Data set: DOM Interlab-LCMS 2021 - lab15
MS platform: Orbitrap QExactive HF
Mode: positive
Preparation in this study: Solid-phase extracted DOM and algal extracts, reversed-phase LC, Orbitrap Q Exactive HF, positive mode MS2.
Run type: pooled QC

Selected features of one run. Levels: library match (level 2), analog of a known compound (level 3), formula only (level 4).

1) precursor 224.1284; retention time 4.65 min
MAJOR (>30%): 165.0548 [C9H9O3+ loss of C3H9N] / 224.1283 [C12H18NO3+ precursor] | MODERATE (5-30%): 93.0705 [C7H9+] / 121.0652 [C8H9O+] | MINOR (<5%): 58.0659 [C3H8N+] / 60.0815 [C3H10N+] / 79.0549 [C6H7+] / 91.0549 / 119.0497
Call: Composition C12H18NO3+; not identified further.
Possible structures for C12H18NO3 [M]+ (probability): tyrosine betaine, C[N+](C)(C)C(Cc1ccc(O)cc1)C(=O)O: 0.10 | C[N+](C)(C)CC(OC(=O)O)c1ccccc1 (in silico): 0.05 | not listed: 0.85

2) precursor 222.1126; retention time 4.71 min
MAJOR (>30%): 222.1125 [C12H16NO3+ precursor] | MODERATE (5-30%): 58.0659 [C3H8N+] / 119.0495 [C8H7O+] / 163.0390 [C9H7O3+ loss of C3H9N] / 163.0752 [C10H11O2+ loss of C2H5NO] / 178.1228 [C11H16NO+ loss of CO2] | MINOR (<5%): 60.0815 [C3H10N+] / 71.0723 / 85.9616 / 91.0548 [C7H7+] / 135.0442 [C8H7O2+ loss of C4H9NO] / 157.9938 / 176.1517 / 198.9006 / 216.8914 / 216.9115
Call: Composition C12H16NO3+; not identified further.

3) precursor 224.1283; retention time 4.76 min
MAJOR (>30%): 165.0548 [C9H9O3+ loss of C3H9N] / 224.1283 [C12H18NO3+ precursor] | MODERATE (5-30%): 93.0705 [C7H9+] / 121.0652 [C8H9O+] | MINOR (<5%): 58.0659 [C3H8N+] / 60.0816 [C3H10N+] / 79.0549 [C6H7+]
Call: Composition C12H18NO3+; not identified further.

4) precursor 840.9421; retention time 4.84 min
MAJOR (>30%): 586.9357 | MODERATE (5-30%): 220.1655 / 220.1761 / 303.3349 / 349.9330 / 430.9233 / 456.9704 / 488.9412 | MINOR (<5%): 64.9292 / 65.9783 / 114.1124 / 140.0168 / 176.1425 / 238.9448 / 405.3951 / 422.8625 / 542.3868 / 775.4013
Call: Not annotated.

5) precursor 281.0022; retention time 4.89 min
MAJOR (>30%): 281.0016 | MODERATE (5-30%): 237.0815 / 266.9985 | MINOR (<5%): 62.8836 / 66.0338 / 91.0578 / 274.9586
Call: No confident match or formula.

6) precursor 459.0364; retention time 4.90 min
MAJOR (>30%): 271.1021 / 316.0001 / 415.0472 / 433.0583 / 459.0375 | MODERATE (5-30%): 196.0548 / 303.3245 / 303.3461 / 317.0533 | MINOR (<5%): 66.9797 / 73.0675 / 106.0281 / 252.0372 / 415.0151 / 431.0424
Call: Unassigned.

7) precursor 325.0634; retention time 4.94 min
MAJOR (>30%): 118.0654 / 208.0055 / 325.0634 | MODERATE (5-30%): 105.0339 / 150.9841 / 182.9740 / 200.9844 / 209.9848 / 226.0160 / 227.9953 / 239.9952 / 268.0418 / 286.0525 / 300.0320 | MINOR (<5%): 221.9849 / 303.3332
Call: Not annotated.

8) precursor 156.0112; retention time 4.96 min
MAJOR (>30%): 92.0501 [C6H6N+ (*c1ccc(N)cc1)] / 108.0449 [C6H6NO+ loss of OS] / 110.0605 | MODERATE (5-30%): 65.0393 [C5H5+ loss of CHNO2S] / 68.0502 [C4H6N+ loss of C2O2S] / 156.0114 [C6H6NO2S+ precursor] | MINOR (<5%): 79.0185 / 96.0449 / 120.0560
Call: C6H7NO3S, seen as [M+H-H2O]+; assigned to Sulfanilic acid, Nc1ccc(S(=O)(=O)O)cc1.
Possible structures for C6H7NO3S [M+H-H2O]+ (probability): Sulfanilic acid, Nc1ccc(S(=O)(=O)O)cc1: 0.99 | not listed: 0.01

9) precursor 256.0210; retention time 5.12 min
MAJOR (>30%): 156.0114 [C6H6NO2S+ (*S(=O)(=O)c1ccc(N)cc1)] / 256.0208 [C9H10N3O2S2+ precursor] | MODERATE (5-30%): 92.0500 [C6H6N+ (*c1ccc(N)cc1)] / 108.0448 [C6H6NO+] | MINOR (<5%): 101.0172 [C3H5N2S+]
Call: [M+H]+, C9H9N3O2S2, Nc1ccc(S(=O)(=O)Nc2nccs2)cc1, Sulfathiazole [level 2]

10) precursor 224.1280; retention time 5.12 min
MAJOR (>30%): 165.0546 [C9H9O3+ loss of C3H9N] / 224.1281 [C12H18NO3+ precursor] | MODERATE (5-30%): 93.0704 [C7H9+] / 121.0650 [C8H9O+] | MINOR (<5%): 58.0659 [C3H8N+] / 60.0815 [C3H10N+] / 79.0548 [C6H7+] / 119.0495 [C8H7O+] / 196.0552 / 205.9899
Call: Composition C12H18NO3+; not identified further.

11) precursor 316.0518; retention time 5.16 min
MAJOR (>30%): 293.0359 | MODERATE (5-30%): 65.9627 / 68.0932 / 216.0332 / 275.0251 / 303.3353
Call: Unassigned.

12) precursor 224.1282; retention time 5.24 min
MAJOR (>30%): 165.0548 [C9H9O3+ loss of C3H9N] / 224.1283 [C12H18NO3+ precursor] | MODERATE (5-30%): 93.0705 [C7H9+] / 121.0651 [C8H9O+] | MINOR (<5%): 58.0659 [C3H8N+] / 60.0815 [C3H10N+] / 79.0548 [C6H7+] / 91.0548 / 220.1835
Call: Composition C12H18NO3+; not identified further.
Possible structures for C12H18NO3 [M]+ (probability): tyrosine betaine, C[N+](C)(C)C(Cc1ccc(O)cc1)C(=O)O: 0.10 | C[N+](C)(C)CC(OC(=O)O)c1ccccc1 (in silico): 0.05 | not listed: 0.85

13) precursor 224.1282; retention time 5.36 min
MAJOR (>30%): 165.0548 [C9H9O3+ loss of C3H9N] / 224.1282 [C12H18NO3+ precursor] | MODERATE (5-30%): 93.0704 [C7H9+] / 121.0651 [C8H9O+] | MINOR (<5%): 58.0658 [C3H8N+] / 60.0815 [C3H10N+] / 79.0548 [C6H7+] / 119.0495 / 220.1811
Call: Composition C12H18NO3+; not identified further.
Possible structures for C12H18NO3 [M]+ (probability): tyrosine betaine, C[N+](C)(C)C(Cc1ccc(O)cc1)C(=O)O: 0.10 | C[N+](C)(C)CC(OC(=O)O)c1ccccc1 (in silico): 0.05 | not listed: 0.85

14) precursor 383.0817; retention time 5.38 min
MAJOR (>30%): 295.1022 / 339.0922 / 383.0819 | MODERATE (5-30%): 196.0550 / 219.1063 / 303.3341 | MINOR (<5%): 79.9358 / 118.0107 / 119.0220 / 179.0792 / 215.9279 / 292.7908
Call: No annotation.

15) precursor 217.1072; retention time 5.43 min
MAJOR (>30%): 155.0703 [C8H11O3+ loss of C2H6O2] / 217.1067 [C10H17O5+ precursor] | MODERATE (5-30%): 111.0445 [C6H7O2+] / 129.0548 [C6H9O3+ loss of C4H8O2] / 173.0811 [C8H13O4+ loss of C2H4O] / 193.9477 / 193.9639 / 194.9439 / 199.0972 [C10H15O4+ loss of H2O] | MINOR (<5%): 101.0602 [C5H9O2+] / 189.0814
Call: Ion C10H17O5+, likely [M+H]+ of C10H16O5; structure open.
Possible structures (probability): Lactone G (AA-DEG), O=C1CCCCC(=O)OCCOCCO1 as [M+H]+: 0.30 | bis(2-hydroxyethyl) hexanedioate, O=C(CCCCC(=O)OCCO)OCCO as [M+H-H2O]+: 0.20 | not listed: 0.50

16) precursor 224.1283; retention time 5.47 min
MAJOR (>30%): 165.0547 [C9H9O3+ loss of C3H9N] / 224.1282 [C12H18NO3+ precursor] | MODERATE (5-30%): 93.0704 [C7H9+] / 121.0650 [C8H9O+] | MINOR (<5%): 58.0659 [C3H8N+] / 60.0815 [C3H10N+] / 79.0549 [C6H7+] / 91.0550 / 217.7848
Call: Composition C12H18NO3+; not identified further.
Possible structures for C12H18NO3 [M]+ (probability): tyrosine betaine, C[N+](C)(C)C(Cc1ccc(O)cc1)C(=O)O: 0.10 | C[N+](C)(C)CC(OC(=O)O)c1ccccc1 (in silico): 0.05 | not listed: 0.85

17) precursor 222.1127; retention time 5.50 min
MAJOR (>30%): 178.1227 [C11H16NO+ loss of CO2] / 222.1126 [C12H16NO3+ precursor] | MODERATE (5-30%): 58.0659 [C3H8N+] / 119.0495 [C8H7O+] / 163.0391 [C9H7O3+ loss of C3H9N] | MINOR (<5%): 91.0546 [C7H7+] / 129.0560 [C6H9O3+ loss of C6H7N] / 135.0442 [C8H7O2+ loss of C4H9NO] / 163.0754 [C10H11O2+ loss of C2H5NO] / 174.9847 / 198.9007 / 216.8915 / 216.9120
Call: Composition C12H16NO3+; not identified further.

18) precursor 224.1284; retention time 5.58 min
MAJOR (>30%): 165.0548 [C9H9O3+ loss of C3H9N] / 224.1282 [C12H18NO3+ precursor] | MODERATE (5-30%): 93.0704 [C7H9+] / 121.0651 [C8H9O+] | MINOR (<5%): 58.0659 [C3H8N+] / 60.0815 [C3H10N+] / 79.0548 [C6H7+] / 91.0549 / 119.0493
Call: Composition C12H18NO3+; not identified further.

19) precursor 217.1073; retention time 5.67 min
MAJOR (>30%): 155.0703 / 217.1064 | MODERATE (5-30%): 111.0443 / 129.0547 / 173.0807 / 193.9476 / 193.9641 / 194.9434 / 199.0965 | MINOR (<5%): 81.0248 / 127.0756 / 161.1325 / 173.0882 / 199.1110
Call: Not annotated.

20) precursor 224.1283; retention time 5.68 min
MAJOR (>30%): 165.0547 [C9H9O3+ loss of C3H9N] / 224.1282 [C12H18NO3+ precursor] | MODERATE (5-30%): 93.0704 [C7H9+] / 121.0651 [C8H9O+] | MINOR (<5%): 58.0658 [C3H8N+] / 60.0815 [C3H10N+] / 79.0548 [C6H7+] / 91.0550
Call: Composition C12H18NO3+; not identified further.

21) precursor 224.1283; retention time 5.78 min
MAJOR (>30%): 165.0547 [C9H9O3+ loss of C3H9N] / 224.1282 [C12H18NO3+ precursor] | MODERATE (5-30%): 93.0704 [C7H9+] / 121.0650 [C8H9O+] | MINOR (<5%): 58.0659 [C3H8N+] / 60.0816 [C3H10N+] / 79.0548 [C6H7+] / 119.0492
Call: Composition C12H18NO3+; not identified further.
Possible structures for C12H18NO3 [M]+ (probability): tyrosine betaine, C[N+](C)(C)C(Cc1ccc(O)cc1)C(=O)O: 0.10 | C[N+](C)(C)CC(OC(=O)O)c1ccccc1 (in silico): 0.05 | not listed: 0.85

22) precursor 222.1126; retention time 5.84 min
MAJOR (>30%): 222.1124 [C12H16NO3+ precursor] | MODERATE (5-30%): 58.0658 [C3H8N+] / 119.0494 [C8H7O+] / 163.0389 [C9H7O3+ loss of C3H9N] / 163.0753 [C10H11O2+ loss of C2H5NO] / 178.1226 [C11H16NO+ loss of CO2] | MINOR (<5%): 60.0814 [C3H10N+] / 65.0410 / 91.0548 [C7H7+] / 125.1183 / 182.8952 / 216.8913 / 216.9432
Call: Composition C12H16NO3+; not identified further.
Possible structures for C12H16NO3 [M]+ (probability): C[N+](C)(C)CC(=O)c1ccc(C(=O)O)cc1 (in silico): 0.09 | C[N+](C)(C)C(C(=O)O)C(=O)c1ccccc1 (in silico): 0.07 | not listed: 0.84

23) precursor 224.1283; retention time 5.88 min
MAJOR (>30%): 165.0547 [C9H9O3+ loss of C3H9N] / 224.1281 [C12H18NO3+ precursor] | MODERATE (5-30%): 93.0704 [C7H9+] / 121.0650 [C8H9O+] | MINOR (<5%): 58.0658 [C3H8N+] / 60.0815 [C3H10N+] / 79.0548 [C6H7+] / 220.9901
Call: Composition C12H18NO3+; not identified further.

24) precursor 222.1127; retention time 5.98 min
MAJOR (>30%): 178.1227 [C11H16NO+ loss of CO2] / 222.1124 [C12H16NO3+ precursor] | MODERATE (5-30%): 58.0659 [C3H8N+] / 119.0495 [C8H7O+] / 163.0390 [C9H7O3+ loss of C3H9N] | MINOR (<5%): 60.0815 [C3H10N+] / 67.0045 / 69.9299 / 135.0443 [C8H7O2+ loss of C4H9NO] / 155.0464 / 163.0753 [C10H11O2+ loss of C2H5NO] / 165.8062 / 216.8908 / 216.9432
Call: Composition C12H16NO3+; not identified further.

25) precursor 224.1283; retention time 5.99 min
MAJOR (>30%): 165.0547 [C9H9O3+ loss of C3H9N] / 224.1282 [C12H18NO3+ precursor] | MODERATE (5-30%): 93.0704 [C7H9+] / 121.0651 [C8H9O+] | MINOR (<5%): 58.0659 [C3H8N+] / 60.0815 [C3H10N+] / 79.0549 [C6H7+]
Call: Composition C12H18NO3+; not identified further.
